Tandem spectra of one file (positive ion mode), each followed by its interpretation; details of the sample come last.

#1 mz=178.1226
main peaks at m/z 178.123 [C11H16NO+ precursor],119.049 [C8H7O+].
other peaks at m/z 91.054 [C7H7+],149.023,120.053,121.101,92.058,95.086,107.085,88.022.
The ion is C11H16NO+. Eluted at 8.5 min.
Ranked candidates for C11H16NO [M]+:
- trimethyl(phenacyl)azanium, C[N+](C)(C)CC(=O)c1ccccc1 (0.30)
- none of these (0.70)

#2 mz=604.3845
main peaks at m/z 177.127 [C12H17O+],263.164 [C16H23O3+],207.102 [C12H15O3+],87.044 [C4H7O2+].
other peaks at m/z 121.065 [C8H9O+],178.131,264.168,163.076 [C10H11O2+],219.138 [C14H19O2+],208.105,89.060,161.060,264.929,128.954,103.940,133.087,405.055,453.319,358.744.
Cc1cc(CCC(=O)OCCOCCOCCOC(=O)CCc2cc(C)c(O)c(C(C)(C)C)c2)cc(C(C)(C)C)c1O or a close isomer (C34H50O8, [M+NH4]+). Class: Benzene and substituted derivatives. Eluted at 8.5 min.
Ranked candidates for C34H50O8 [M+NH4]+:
- Cc1cc(CCC(=O)OCCOCCOCCOC(=O)CCc2cc(C)c(O)c(C(C)(C)C)c2)cc(C(C)(C)C)c1O (0.43)
- none of these (0.57)

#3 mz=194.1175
main peaks at m/z 194.117 [C11H16NO2+ precursor],135.044 [C8H7O2+],167.070.
other peaks at m/z 95.049 [C6H7O+],109.959,107.960,149.060 [C9H9O2+],136.047,177.164,123.080 [C8H11O+],107.049 [C7H7O+],89.060,151.949,153.949,108.961,111.968,169.960,95.086,107.086,121.028,121.101,171.959.
The ion is C11H16NO2+. Eluted at 8.5 min.

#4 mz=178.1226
main peaks at m/z 178.123 [C11H16NO+ precursor],119.049 [C8H7O+].
other peaks at m/z 91.054 [C7H7+],149.023,120.053,121.101,155.975,88.022,95.085,105.033.
The ion is C11H16NO+. Eluted at 8.6 min.
Ranked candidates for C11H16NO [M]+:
- trimethyl(phenacyl)azanium, C[N+](C)(C)CC(=O)c1ccccc1 (0.30)
- none of these (0.70)

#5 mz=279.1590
main peaks at m/z 149.023 [C8H5O3+],80.948.
other peaks at m/z 239.089,150.027,90.977,213.922,215.179,279.158 [C16H23O4+ precursor],167.033.
C16H23O4+; most likely C16H22O4 as [M+H]+. No structure assigned. Class: Benzene and substituted derivatives. Eluted at 8.6 min.
Ranked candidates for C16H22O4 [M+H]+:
- Dibutyl phthalate, CCCCOC(=O)c1ccccc1C(=O)OCCCC (0.30)
- Diisobutyl phthalate, CC(C)COC(=O)c1ccccc1C(=O)OCC(C)C (0.06)
- none of these (0.64)

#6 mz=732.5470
main peaks at m/z 117.091 [C6H13O2+],175.133 [C9H19O3+],233.174 [C12H25O4+].
other peaks at m/z 115.075 [C6H11O2+],447.348,176.137,99.080 [C6H11O+],164.153.
PPG (12), CC(O)COC(C)COC(C)COC(C)COC(C)COC(C)COC(C)COC(C)COC(C)COC(C)COC(C)COC(C)CO or a close isomer (C36H74O13, [M+NH4]+). Class: Organooxygen compounds. Eluted at 8.6 min.
Ranked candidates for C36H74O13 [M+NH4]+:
- PPG (12), CC(O)COC(C)COC(C)COC(C)COC(C)COC(C)COC(C)COC(C)COC(C)COC(C)COC(C)COC(C)CO (0.44)
- none of these (0.56)

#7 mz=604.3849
main peaks at m/z 177.127 [C12H17O+],263.164 [C16H23O3+],207.102 [C12H15O3+],87.044 [C4H7O2+].
other peaks at m/z 121.065 [C8H9O+],163.076 [C10H11O2+],264.166,219.138 [C14H19O2+],178.131,208.104,128.954,217.123,475.229.
Cc1cc(CCC(=O)OCCOCCOCCOC(=O)CCc2cc(C)c(O)c(C(C)(C)C)c2)cc(C(C)(C)C)c1O or a close isomer (C34H50O8, [M+NH4]+). Class: Benzene and substituted derivatives. Eluted at 8.6 min.
Ranked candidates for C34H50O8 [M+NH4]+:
- Cc1cc(CCC(=O)OCCOCCOCCOC(=O)CCc2cc(C)c(O)c(C(C)(C)C)c2)cc(C(C)(C)C)c1O (0.43)
- none of these (0.57)

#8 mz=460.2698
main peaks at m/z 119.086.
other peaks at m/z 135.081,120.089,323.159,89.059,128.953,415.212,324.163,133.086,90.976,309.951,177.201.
No confident match or formula. Eluted at 8.6 min.

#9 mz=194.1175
main peaks at m/z 194.117 [C11H16NO2+ precursor],135.044 [C8H7O2+].
other peaks at m/z 109.959,107.960,167.070,136.047,177.164,107.049 [C7H7O+],95.049 [C6H7O+],89.060,153.948,151.950,121.101,107.086,95.086,149.059,111.968,169.960,171.958,108.961,135.117,123.080.
The ion is C11H16NO2+. Eluted at 8.6 min.
Ranked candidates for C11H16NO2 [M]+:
- (4-carboxyphenyl)methyl-trimethylazanium, C[N+](C)(C)Cc1ccc(C(=O)O)cc1 (0.09)
- C[N+](C)(C)CC(=O)c1ccc(O)cc1 (in silico) (0.05)
- none of these (0.86)

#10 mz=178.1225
main peaks at m/z 178.123 [C11H16NO+ precursor],119.049 [C8H7O+].
other peaks at m/z 91.054 [C7H7+],149.023,120.053,121.101,95.085.
The ion is C11H16NO+. Eluted at 8.6 min.
Ranked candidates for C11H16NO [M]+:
- trimethyl(phenacyl)azanium, C[N+](C)(C)CC(=O)c1ccccc1 (0.30)
- none of these (0.70)

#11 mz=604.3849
main peaks at m/z 177.127 [C12H17O+],263.164 [C16H23O3+],207.102 [C12H15O3+],87.044 [C4H7O2+].
other peaks at m/z 121.065 [C8H9O+],264.167,163.075 [C10H11O2+],178.131,219.138 [C14H19O2+],208.105,128.953,89.060,217.123,133.086,90.977.
Cc1cc(CCC(=O)OCCOCCOCCOC(=O)CCc2cc(C)c(O)c(C(C)(C)C)c2)cc(C(C)(C)C)c1O or a close isomer (C34H50O8, [M+NH4]+). Class: Benzene and substituted derivatives. Eluted at 8.7 min.
Ranked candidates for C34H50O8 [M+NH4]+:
- Cc1cc(CCC(=O)OCCOCCOCCOC(=O)CCc2cc(C)c(O)c(C(C)(C)C)c2)cc(C(C)(C)C)c1O (0.43)
- none of these (0.57)

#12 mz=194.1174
main peaks at m/z 194.117 [C11H16NO2+ precursor],135.044 [C8H7O2+].
other peaks at m/z 109.959,107.960,167.070,136.047,177.164,95.049 [C6H7O+],107.049 [C7H7O+],89.060,111.968,153.948,95.085,169.961,107.085,121.101,151.950,149.059,108.961.
The ion is C11H16NO2+. Eluted at 8.7 min.
Ranked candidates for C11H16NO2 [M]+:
- (4-carboxyphenyl)methyl-trimethylazanium, C[N+](C)(C)Cc1ccc(C(=O)O)cc1 (0.09)
- C[N+](C)(C)CC(=O)c1ccc(O)cc1 (in silico) (0.05)
- none of these (0.86)

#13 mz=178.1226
main peaks at m/z 178.123 [C11H16NO+ precursor],119.049 [C8H7O+].
other peaks at m/z 91.054 [C7H7+],149.023,120.052,121.101,155.975,88.022,92.058,107.086.
The ion is C11H16NO+. Eluted at 8.7 min.
Ranked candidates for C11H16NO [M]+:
- trimethyl(phenacyl)azanium, C[N+](C)(C)CC(=O)c1ccccc1 (0.30)
- none of these (0.70)

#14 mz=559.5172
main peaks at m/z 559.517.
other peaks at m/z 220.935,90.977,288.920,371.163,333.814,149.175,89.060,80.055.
No annotation. Eluted at 8.8 min.

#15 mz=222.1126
main peaks at m/z 222.113 [C12H16NO3+ precursor],149.023 [C8H5O3+],119.049 [C8H7O+],178.122 [C11H16NO+],163.039 [C9H7O3+].
other peaks at m/z 165.091 [C10H13O2+],90.977,177.055 [C10H9O3+],91.054 [C7H7+],135.044 [C8H7O2+],163.076 [C10H11O2+],111.968,139.963,157.974,179.126,121.101 [C9H13+],137.059 [C8H9O2+],156.970,153.980,137.096 [C9H13O+],118.041,121.064 [C8H9O+],164.042,145.065 [C10H9O+],119.085 [C9H11+],123.117 [C9H15+],135.117 [C10H15+],95.086 [C7H11+].
The ion is C12H16NO3+. Eluted at 8.8 min.

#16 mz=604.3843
main peaks at m/z 177.127 [C12H17O+],263.164 [C16H23O3+],207.102 [C12H15O3+],87.044 [C4H7O2+].
other peaks at m/z 121.065 [C8H9O+],163.075 [C10H11O2+],264.168,219.138 [C14H19O2+],178.131,208.105,128.953,475.230,89.060,217.122.
Cc1cc(CCC(=O)OCCOCCOCCOC(=O)CCc2cc(C)c(O)c(C(C)(C)C)c2)cc(C(C)(C)C)c1O or a close isomer (C34H50O8, [M+NH4]+). Class: Benzene and substituted derivatives. Eluted at 8.8 min.
Ranked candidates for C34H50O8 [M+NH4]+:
- Cc1cc(CCC(=O)OCCOCCOCCOC(=O)CCc2cc(C)c(O)c(C(C)(C)C)c2)cc(C(C)(C)C)c1O (0.43)
- none of these (0.57)

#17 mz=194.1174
main peaks at m/z 194.117 [C11H16NO2+ precursor],135.044 [C8H7O2+].
other peaks at m/z 177.164,136.047,107.960,109.959,167.070,107.049 [C7H7O+],95.049 [C6H7O+],89.060,121.101,95.086,107.085,111.968,149.060,108.961,163.076,135.116,151.950,153.948.
The ion is C11H16NO2+. Eluted at 8.8 min.
Ranked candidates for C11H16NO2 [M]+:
- (4-carboxyphenyl)methyl-trimethylazanium, C[N+](C)(C)Cc1ccc(C(=O)O)cc1 (0.09)
- C[N+](C)(C)CC(=O)c1ccc(O)cc1 (in silico) (0.05)
- none of these (0.86)

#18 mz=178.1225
main peaks at m/z 178.123 [C11H16NO+ precursor],119.049 [C8H7O+].
other peaks at m/z 91.054 [C7H7+],149.023,120.053,121.101 [C9H13+],107.086,155.974,95.086.
The ion is C11H16NO+. Eluted at 8.8 min.
Ranked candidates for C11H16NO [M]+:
- trimethyl(phenacyl)azanium, C[N+](C)(C)CC(=O)c1ccccc1 (0.30)
- none of these (0.70)

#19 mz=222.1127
main peaks at m/z 222.112 [C12H16NO3+ precursor],149.023 [C8H5O3+],119.049 [C8H7O+],178.123 [C11H16NO+],163.039 [C9H7O3+].
other peaks at m/z 90.977,135.044 [C8H7O2+],91.054 [C7H7+],111.968,163.076 [C10H11O2+],177.054 [C10H9O3+],139.963,157.974,140.961,198.978,153.980,107.085 [C8H11+],89.060,129.979,145.065 [C10H9O+],179.126,153.091 [C9H13O2+],200.016,118.041,198.019,112.967,161.096 [C11H13O+],137.096 [C9H13O+].
The ion is C12H16NO3+. Eluted at 8.9 min.

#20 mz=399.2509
main peaks at m/z 199.073 [C6H16O5P+],299.161 [C12H28O6P+],101.096 [C6H13O+],83.086 [C6H11+].
other peaks at m/z 143.010 [C2H8O5P+],98.984 [H4O4P+],399.255 [C18H40O7P+ precursor],125.000 [C2H6O4P+],129.054,111.044,128.954,243.099 [C8H20O6P+],200.076,338.341,271.153,101.060,147.066,300.165,90.976,121.065,80.948,84.089,85.101,364.245,381.323.
C18H39O7P, [M+H]+: Tri(butoxyethyl)phosphate or an isomer (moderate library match). CCCCOCCOP(=O)(OCCOCCCC)OCCOCCCC. Class: Organic phosphoric acids and derivatives. Eluted at 8.9 min.

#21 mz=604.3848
main peaks at m/z 177.127 [C12H17O+],263.164 [C16H23O3+],207.102 [C12H15O3+],87.044 [C4H7O2+].
other peaks at m/z 121.065 [C8H9O+],264.168,178.130,163.075 [C10H11O2+],219.139 [C14H19O2+],89.060,208.105,475.233 [C26H35O8+],128.954,217.122.
Cc1cc(CCC(=O)OCCOCCOCCOC(=O)CCc2cc(C)c(O)c(C(C)(C)C)c2)cc(C(C)(C)C)c1O or a close isomer (C34H50O8, [M+NH4]+). Class: Benzene and substituted derivatives. Eluted at 8.9 min.
Ranked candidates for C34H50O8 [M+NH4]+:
- Cc1cc(CCC(=O)OCCOCCOCCOC(=O)CCc2cc(C)c(O)c(C(C)(C)C)c2)cc(C(C)(C)C)c1O (0.43)
- none of these (0.57)

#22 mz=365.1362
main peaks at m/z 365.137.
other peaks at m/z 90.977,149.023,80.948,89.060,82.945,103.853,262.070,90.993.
Unassigned. Eluted at 8.9 min.

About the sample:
Instrument: Q Exactive
Study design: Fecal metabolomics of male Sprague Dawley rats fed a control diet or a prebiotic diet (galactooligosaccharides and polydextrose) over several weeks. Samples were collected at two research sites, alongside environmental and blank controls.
Run type: blank
Project: ONR RatStudy
